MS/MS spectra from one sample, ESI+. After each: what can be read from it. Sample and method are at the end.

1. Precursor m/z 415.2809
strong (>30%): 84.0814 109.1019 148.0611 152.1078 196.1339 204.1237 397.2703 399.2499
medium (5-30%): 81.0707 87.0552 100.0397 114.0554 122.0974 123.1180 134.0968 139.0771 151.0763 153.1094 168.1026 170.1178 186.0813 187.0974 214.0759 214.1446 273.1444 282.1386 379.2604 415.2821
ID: Best ion formula, uncertain: C21H39N2O6+. (p = 0.84). Eluted at 7.3 min.
Peaks: 81.0707: C6H9+; 84.0814: C5H10N+; 87.0552: C3H7N2O+; 100.0397: C4H6NO2+; 109.1019: C8H13+; 114.0554: C5H8NO2+; 122.0974: C8H12N+; 123.1180: C9H15+; 134.0968: C9H12N+; 148.0611: C5H10NO4+; 151.0763: C9H11O2+; 152.1078: C9H14NO+; 168.1026: C9H14NO2+; 170.1178: C9H16NO2+; 187.0974: C9H15O4+; 196.1339: C11H18NO2+; 204.1237: C9H18NO4+; 214.1446: C11H20NO3+; 273.1444: C12H21N2O5+ (C9H18O lost); 379.2604: C21H35N2O4+ (2 H2O lost); 397.2703: C21H37N2O5+ (H2O lost); 399.2499: C20H35N2O6+ (CH4 lost); 415.2821: precursor

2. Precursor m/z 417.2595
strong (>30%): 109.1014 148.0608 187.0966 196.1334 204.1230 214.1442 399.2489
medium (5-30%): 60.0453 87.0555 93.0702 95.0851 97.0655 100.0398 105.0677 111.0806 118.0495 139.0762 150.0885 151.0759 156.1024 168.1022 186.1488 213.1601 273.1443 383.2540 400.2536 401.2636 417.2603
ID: Likely formula C20H36N2O7 ([M+H]+, ion C20H37N2O7+). Likely class: Carboxylic acids and derivatives. (p = 0.95). Eluted at 7.2 min.
Peaks: 60.0453: C2H6NO+; 87.0555: C3H7N2O+; 93.0702: C7H9+; 95.0851: C7H11+; 97.0655: C6H9O+; 100.0398: C4H6NO2+; 109.1014: C8H13+; 111.0806: C7H11O+; 118.0495: C4H8NO3+; 139.0762: C8H11O2+; 148.0608: C5H10NO4+; 151.0759: C9H11O2+; 156.1024: C8H14NO2+; 168.1022: C9H14NO2+; 186.1488: C10H20NO2+; 187.0966: C9H15O4+; 196.1334: C11H18NO2+; 204.1230: C9H18NO4+; 213.1601: C11H21N2O2+; 214.1442: C11H20NO3+; 273.1443: C12H21N2O5+ (C8H16O2 lost); 399.2489: C20H35N2O6+ (H2O lost); 417.2603: precursor

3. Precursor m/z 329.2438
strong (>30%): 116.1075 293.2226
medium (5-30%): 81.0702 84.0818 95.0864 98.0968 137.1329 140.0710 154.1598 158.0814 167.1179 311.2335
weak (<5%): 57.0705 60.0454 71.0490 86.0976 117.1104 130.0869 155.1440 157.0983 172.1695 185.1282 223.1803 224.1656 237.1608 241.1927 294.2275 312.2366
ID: Likely formula C17H32N2O4 ([M+H]+, ion C17H33N2O4+). Likely class: Carboxylic acids and derivatives. (p = 0.87). Eluted at 7.0 min.
Peaks: 81.0702: C6H9+; 84.0818: C5H10N+; 95.0864: C7H11+; 98.0968: C6H12N+; 116.1075: C6H14NO+; 137.1329: C10H17+ (C7H16N2O4 lost); 140.0710: C7H10NO2+ (C10H23NO2 lost); 154.1598: C10H20N+ (C7H13NO4 lost); 155.1440: C10H19O+ (C7H14N2O3 lost); 158.0814: C7H12NO3+ (C10H21NO lost); 167.1179: C9H15N2O+ (C8H18O3 lost); 223.1803: C13H23N2O+ (C4H10O3 lost); 293.2226: C17H29N2O2+ (2 H2O lost); 311.2335: C17H31N2O3+ (H2O lost)

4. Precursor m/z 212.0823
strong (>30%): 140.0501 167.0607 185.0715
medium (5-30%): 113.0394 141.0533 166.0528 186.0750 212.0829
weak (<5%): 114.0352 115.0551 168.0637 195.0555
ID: Ion formula C12H10N3O+; adduct and structure open. (p = 1.00). Eluted at 7.1 min.
Peaks: 113.0394: C9H5+ (C3H5N3O lost); 140.0501: C10H6N+ (C2H4N2O lost); 167.0607: C11H7N2+ (CH3NO lost); 185.0715: C11H9N2O+ (HCN lost); 212.0829: precursor

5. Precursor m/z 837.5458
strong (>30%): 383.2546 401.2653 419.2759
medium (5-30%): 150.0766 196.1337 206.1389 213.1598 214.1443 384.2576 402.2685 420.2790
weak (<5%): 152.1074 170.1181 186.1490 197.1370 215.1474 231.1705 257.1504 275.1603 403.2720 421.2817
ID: Unknown. Eluted at 7.1 min.

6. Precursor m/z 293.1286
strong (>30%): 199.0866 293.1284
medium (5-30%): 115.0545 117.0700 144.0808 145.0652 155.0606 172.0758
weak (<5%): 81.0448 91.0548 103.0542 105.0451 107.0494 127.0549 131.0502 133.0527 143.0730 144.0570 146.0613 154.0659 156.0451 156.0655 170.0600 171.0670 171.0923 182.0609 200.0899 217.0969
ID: Likely formula C18H16N2O2 ([M+H]+, ion C18H17N2O2+). Likely class: Phenols. (p = 1.00). Eluted at 7.3 min.
Chance of each structure for C18H16N2O2 [M+H]+: 4-({5-[(4-hydroxyphenyl)methyl]pyrazin-2-yl}methyl)phenol, Oc1ccc(Cc2cnc(Cc3ccc(O)cc3)cn2)cc1, p=53%; Lentzeacin C, Oc1ccc(Cc2cncc(Cc3ccc(O)cc3)n2)cc1, p=4%; other, p=43%
Peaks: 91.0548: C7H7+; 107.0494: C7H7O+ (C11H10N2O lost); 115.0545: C9H7+ (C9H10N2O2 lost); 117.0700: C9H9+ (C9H8N2O2 lost); 127.0549: C10H7+ (C8H10N2O2 lost); 131.0502: C9H7O+ (C9H10N2O lost); 144.0808: C10H10N+ (C8H7NO2 lost); 145.0652: C10H9O+ (C8H8N2O lost); 154.0659: C11H8N+ (C7H9NO2 lost); 155.0606: C10H7N2+ (C8H10O2 lost); 170.0600: C11H8NO+ (C7H9NO lost); 172.0758: C11H10NO+ (C7H7NO lost); 182.0609: C12H8NO+ (C6H9NO lost); 199.0866: C12H11N2O+ (C6H6O lost); 293.1284: precursor

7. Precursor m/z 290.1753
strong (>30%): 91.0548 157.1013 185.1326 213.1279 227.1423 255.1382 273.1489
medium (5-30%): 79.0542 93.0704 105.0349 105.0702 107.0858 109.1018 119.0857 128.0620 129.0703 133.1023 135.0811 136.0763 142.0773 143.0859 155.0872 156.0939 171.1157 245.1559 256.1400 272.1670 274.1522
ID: Ion formula C17H24NO3+; adduct and structure open. (p = 0.98). Eluted at 7.2 min.
Peaks: 79.0542: C6H7+; 91.0548: C7H7+ (C10H17NO3 lost); 93.0704: C7H9+ (C10H15NO3 lost); 105.0349: C7H5O+ (C10H19NO2 lost); 105.0702: C8H9+ (C9H15NO3 lost); 107.0858: C8H11+ (C9H13NO3 lost); 109.1018: C8H13+ (C9H11NO3 lost); 119.0857: C9H11+ (C8H13NO3 lost); 128.0620: C10H8+•; 129.0703: C10H9+ (C7H15NO3 lost); 133.1023: C10H13+ (C7H11NO3 lost); 135.0811: C9H11O+ (C8H13NO2 lost); 136.0763: C8H10NO+ (C9H14O2 lost); 142.0773: C11H10+•; 143.0859: C11H11+ (C6H13NO3 lost); 156.0939: C12H12+•; 157.1013: C12H13+ (C5H11NO3 lost); 185.1326: C14H17+ (C3H7NO3 lost); 213.1279: C15H17O+ (C2H7NO2 lost); 245.1559: C16H21O2+ (CH3NO lost); 255.1382: C17H19O2+ (H2O + NH3 lost); 272.1670: C17H22NO2+ (H2O lost); 273.1489: C17H21O3+ (NH3 lost)

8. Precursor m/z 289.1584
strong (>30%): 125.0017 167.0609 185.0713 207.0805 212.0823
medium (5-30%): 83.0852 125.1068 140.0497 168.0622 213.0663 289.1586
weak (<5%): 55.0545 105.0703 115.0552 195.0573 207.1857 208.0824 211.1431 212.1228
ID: No annotation. Eluted at 7.1 min.

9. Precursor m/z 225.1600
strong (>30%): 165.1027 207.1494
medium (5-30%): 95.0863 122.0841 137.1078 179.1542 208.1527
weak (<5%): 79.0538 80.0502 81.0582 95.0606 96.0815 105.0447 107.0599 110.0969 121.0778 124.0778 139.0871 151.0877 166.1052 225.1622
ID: Likely formula C12H20N2O2 ([M+H]+, ion C12H21N2O2+). Likely class: Diazines. (p = 0.96). Eluted at 7.3 min.
Chance of each structure for C12H20N2O2 [M+H]+: 6-(2-hydroxybutan-2-yl)-3-(2-methylpropyl)-1H-pyrazin-2-one, CCC(C)(O)c1cnc(CC(C)C)c(=O)[nH]1, p=24%; Neoaspergillic acid, CC(C)Cc1ncc(CC(C)C)[n+]([O-])c1O, p=5%; Aspergillic acid, CCC(C)c1cnc(CC(C)C)c(=O)n1O, p=4%; other, p=67%
Peaks: 95.0863: C7H11+ (C5H10N2O2 lost); 137.1078: C8H13N2+ (C4H8O2 lost); 165.1027: C9H13N2O+ (C3H8O lost); 179.1542: C11H19N2+ (CH2O2 lost); 207.1494: C12H19N2O+ (H2O lost); 225.1622: precursor

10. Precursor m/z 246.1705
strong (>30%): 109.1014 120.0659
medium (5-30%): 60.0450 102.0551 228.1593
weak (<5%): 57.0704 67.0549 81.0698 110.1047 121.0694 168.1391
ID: Ion formula C12H24NO4+; adduct and structure open. Likely class: Carboxylic acids and derivatives. (p = 1.00). Eluted at 7.3 min.
Peaks: 60.0450: C2H6NO+ (C10H18O3 lost); 67.0549: C5H7+ (C7H17NO4 lost); 102.0551: C4H8NO2+ (C8H16O2 lost); 109.1014: C8H13+ (C4H11NO4 lost); 120.0659: C4H10NO3+ (C8H14O lost); 228.1593: C12H22NO3+ (H2O lost)

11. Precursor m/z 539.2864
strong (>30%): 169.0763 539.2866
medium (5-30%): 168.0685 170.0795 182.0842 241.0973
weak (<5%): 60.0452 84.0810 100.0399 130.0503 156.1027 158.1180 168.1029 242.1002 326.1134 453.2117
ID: Unknown. Eluted at 7.1 min.

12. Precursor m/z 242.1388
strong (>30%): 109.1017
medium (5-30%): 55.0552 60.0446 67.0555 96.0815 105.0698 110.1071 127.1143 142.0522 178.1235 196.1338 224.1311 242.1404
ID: Ion formula C12H20NO4+; adduct and structure open. Likely class: Carboxylic acids and derivatives. (p = 1.00). Eluted at 7.2 min.
Peaks: 55.0552: C4H7+ (C8H13NO4 lost); 60.0446: C2H6NO+ (C10H14O3 lost); 96.0815: C6H10N+ (C6H10O4 lost); 105.0698: C8H9+ (C4H11NO4 lost); 109.1017: C8H13+ (C4H7NO4 lost); 178.1235: C11H16NO+ (CH2O2 + H2O lost); 196.1338: C11H18NO2+ (CH2O2 lost); 242.1404: precursor

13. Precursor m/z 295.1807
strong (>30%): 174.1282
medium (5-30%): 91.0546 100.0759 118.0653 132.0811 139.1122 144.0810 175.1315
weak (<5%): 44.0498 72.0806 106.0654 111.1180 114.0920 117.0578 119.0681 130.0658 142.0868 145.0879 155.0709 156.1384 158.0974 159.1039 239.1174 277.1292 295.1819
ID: Likely formula C19H22N2O ([M+H]+, ion C19H23N2O+). (p = 0.96). Eluted at 7.3 min.
Peaks: 91.0546: C7H7+; 100.0759: C5H10NO+ (C14H13N lost); 114.0920: C6H12NO+ (C13H11N lost); 118.0653: C8H8N+ (C11H15NO lost); 132.0811: C9H10N+ (C10H13NO lost); 139.1122: C9H15O+ (C10H8N2 lost); 144.0810: C10H10N+ (C9H13NO lost); 174.1282: C12H16N+ (C7H7NO lost); 295.1819: precursor

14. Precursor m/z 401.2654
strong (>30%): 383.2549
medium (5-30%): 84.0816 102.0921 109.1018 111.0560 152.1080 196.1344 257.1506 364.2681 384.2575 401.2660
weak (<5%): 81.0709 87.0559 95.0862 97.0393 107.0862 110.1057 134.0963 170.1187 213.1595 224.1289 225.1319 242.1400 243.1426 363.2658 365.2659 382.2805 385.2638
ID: Ion formula C20H37N2O6+; adduct and structure open. (p = 0.98). Eluted at 7.1 min.
Peaks: 84.0816: C5H10N+; 87.0559: C3H7N2O+; 95.0862: C7H11+; 97.0393: C4H5N2O+; 102.0921: C5H12NO+; 109.1018: C8H13+; 111.0560: C5H7N2O+; 152.1080: C9H14NO+; 196.1344: C11H18NO2+; 257.1506: C12H21N2O4+ (C8H16O2 lost); 383.2549: C20H35N2O5+ (H2O lost); 401.2660: precursor

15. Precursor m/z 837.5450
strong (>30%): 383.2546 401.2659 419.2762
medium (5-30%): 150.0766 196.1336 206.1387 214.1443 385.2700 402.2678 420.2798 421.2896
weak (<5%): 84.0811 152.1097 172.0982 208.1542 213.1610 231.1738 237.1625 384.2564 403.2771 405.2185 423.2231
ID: No confident match or formula. Eluted at 7.2 min.

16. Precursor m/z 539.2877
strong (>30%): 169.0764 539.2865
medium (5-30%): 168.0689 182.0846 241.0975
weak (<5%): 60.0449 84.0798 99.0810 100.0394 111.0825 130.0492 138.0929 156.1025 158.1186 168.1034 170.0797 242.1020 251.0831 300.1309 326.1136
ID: Unknown. Eluted at 7.1 min.

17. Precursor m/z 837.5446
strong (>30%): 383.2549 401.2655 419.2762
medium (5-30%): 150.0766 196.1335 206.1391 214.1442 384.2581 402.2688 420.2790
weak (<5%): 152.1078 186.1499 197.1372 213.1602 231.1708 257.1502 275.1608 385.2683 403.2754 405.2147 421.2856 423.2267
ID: No confident match or formula. Eluted at 7.1 min.

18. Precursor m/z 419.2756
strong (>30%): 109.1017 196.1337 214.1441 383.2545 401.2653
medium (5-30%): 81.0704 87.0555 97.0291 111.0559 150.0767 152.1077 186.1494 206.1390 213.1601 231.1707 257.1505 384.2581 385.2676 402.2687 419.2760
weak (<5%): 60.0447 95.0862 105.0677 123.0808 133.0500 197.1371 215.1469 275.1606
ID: Best ion formula, uncertain: C20H39N2O7+. (p = 0.81). Eluted at 7.1 min.
Peaks: 81.0704: C6H9+; 87.0555: C3H7N2O+; 97.0291: C5H5O2+; 109.1017: C8H13+; 111.0559: C5H7N2O+; 150.0767: C5H12NO4+; 152.1077: C9H14NO+; 186.1494: C10H20NO2+; 196.1337: C11H18NO2+; 206.1390: C9H20NO4+; 213.1601: C11H21N2O2+; 214.1441: C11H20NO3+; 231.1707: C11H23N2O3+ (C9H16O4 lost); 257.1505: C12H21N2O4+ (C8H18O3 lost); 275.1606: C12H23N2O5+ (C8H16O2 lost); 383.2545: C20H35N2O5+ (2 H2O lost); 401.2653: C20H37N2O6+ (H2O lost); 419.2760: precursor

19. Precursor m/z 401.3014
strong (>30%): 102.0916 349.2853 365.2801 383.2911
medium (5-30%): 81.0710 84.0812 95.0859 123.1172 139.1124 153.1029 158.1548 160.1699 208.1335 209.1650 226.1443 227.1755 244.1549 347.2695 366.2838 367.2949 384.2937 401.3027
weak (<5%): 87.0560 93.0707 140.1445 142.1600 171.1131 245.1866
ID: Likely formula C21H40N2O5 ([M+H]+, ion C21H41N2O5+). (p = 0.76). Eluted at 7.3 min.
Peaks: 81.0710: C6H9+; 84.0812: C5H10N+; 87.0560: C3H7N2O+; 95.0859: C7H11+; 102.0916: C5H12NO+; 123.1172: C9H15+; 139.1124: C9H15O+; 140.1445: C9H18N+; 142.1600: C9H20N+; 153.1029: C8H13N2O+; 158.1548: C9H20NO+; 160.1699: C9H22NO+; 171.1131: C8H15N2O2+; 208.1335: C12H18NO2+ (C9H23NO3 lost); 209.1650: C12H21N2O+ (C9H20O4 lost); 226.1443: C12H20NO3+ (C9H21NO2 lost); 227.1755: C12H23N2O2+ (C9H18O3 lost); 244.1549: C12H22NO4+ (C9H19NO lost); 347.2695: C21H35N2O2+ (3 H2O lost); 365.2801: C21H37N2O3+ (2 H2O lost); 383.2911: C21H39N2O4+ (H2O lost); 401.3027: precursor

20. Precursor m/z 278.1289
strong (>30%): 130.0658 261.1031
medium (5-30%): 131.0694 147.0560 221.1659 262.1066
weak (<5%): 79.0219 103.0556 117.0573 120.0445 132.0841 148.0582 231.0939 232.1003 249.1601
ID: Likely formula C17H15N3O ([M+H]+, ion C17H16N3O+). (p = 0.71). Eluted at 7.2 min.
Chance of each structure for C17H15N3O [M+H]+: O=C1NC(Cc2c[nH]c3ccccc23)Nc2ccccc21 (in silico), p=11%; other, p=89%
Peaks: 130.0658: C9H8N+ (C8H8N2O lost); 147.0560: C8H7N2O+ (C9H9N lost); 261.1031: C17H13N2O+ (NH3 lost)

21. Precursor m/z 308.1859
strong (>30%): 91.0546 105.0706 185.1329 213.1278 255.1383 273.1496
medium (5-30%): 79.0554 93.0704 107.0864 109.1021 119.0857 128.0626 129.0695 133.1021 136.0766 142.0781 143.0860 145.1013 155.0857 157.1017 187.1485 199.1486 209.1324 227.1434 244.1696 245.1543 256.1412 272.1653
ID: Ion formula C17H26NO4+; adduct and structure open. (p = 0.99). Eluted at 7.2 min.
Peaks: 79.0554: C6H7+; 91.0546: C7H7+; 93.0704: C7H9+; 105.0706: C8H9+; 107.0864: C8H11+; 109.1021: C8H13+ (C9H13NO4 lost); 119.0857: C9H11+ (C8H15NO4 lost); 128.0626: C10H8+•; 133.1021: C10H13+ (C7H13NO4 lost); 136.0766: C8H10NO+ (C9H16O3 lost); 142.0781: C11H10+•; 143.0860: C11H11+ (C6H15NO4 lost); 145.1013: C11H13+ (C6H13NO4 lost); 155.0857: C12H11+ (C5H15NO4 lost); 157.1017: C12H13+ (C5H13NO4 lost); 185.1329: C14H17+ (C3H9NO4 lost); 187.1485: C14H19+ (C3H7NO4 lost); 199.1486: C15H19+ (C2H7NO4 lost); 209.1324: C16H17+ (CH9NO4 lost); 213.1278: C15H17O+ (C2H9NO3 lost); 227.1434: C16H19O+ (CH7NO3 lost); 244.1696: C16H22NO+ (CH2O2 + H2O lost); 245.1543: C16H21O2+ (CH5NO2 lost); 255.1383: C17H19O2+ (2 H2O + NH3 lost); 272.1653: C17H22NO2+ (2 H2O lost); 273.1496: C17H21O3+ (H2O + NH3 lost)

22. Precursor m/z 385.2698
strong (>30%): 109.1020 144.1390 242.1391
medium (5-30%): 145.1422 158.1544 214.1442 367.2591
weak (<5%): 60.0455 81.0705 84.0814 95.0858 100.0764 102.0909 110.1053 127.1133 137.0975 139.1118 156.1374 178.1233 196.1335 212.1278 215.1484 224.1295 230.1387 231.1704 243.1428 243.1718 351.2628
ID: Ion formula C20H37N2O5+; adduct and structure open. Likely class: Carboxylic acids and derivatives. Possibly formed in the source. (p = 0.97). Eluted at 7.2 min.
Peaks: 109.1020: C8H13+; 144.1390: C8H18NO+; 158.1544: C9H20NO+; 196.1335: C11H18NO2+ (C9H19NO3 lost); 214.1442: C11H20NO3+ (C9H17NO2 lost); 242.1391: C12H20NO4+ (C8H17NO lost); 367.2591: C20H35N2O4+ (H2O lost)

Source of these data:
Sample origin: Streptomyces sp. BRA-346
Instrument: ESI-qQTOF Impact II
Treatment: ampicillin
Dose: 100 ug/ml
Medium: A1 medium
Study: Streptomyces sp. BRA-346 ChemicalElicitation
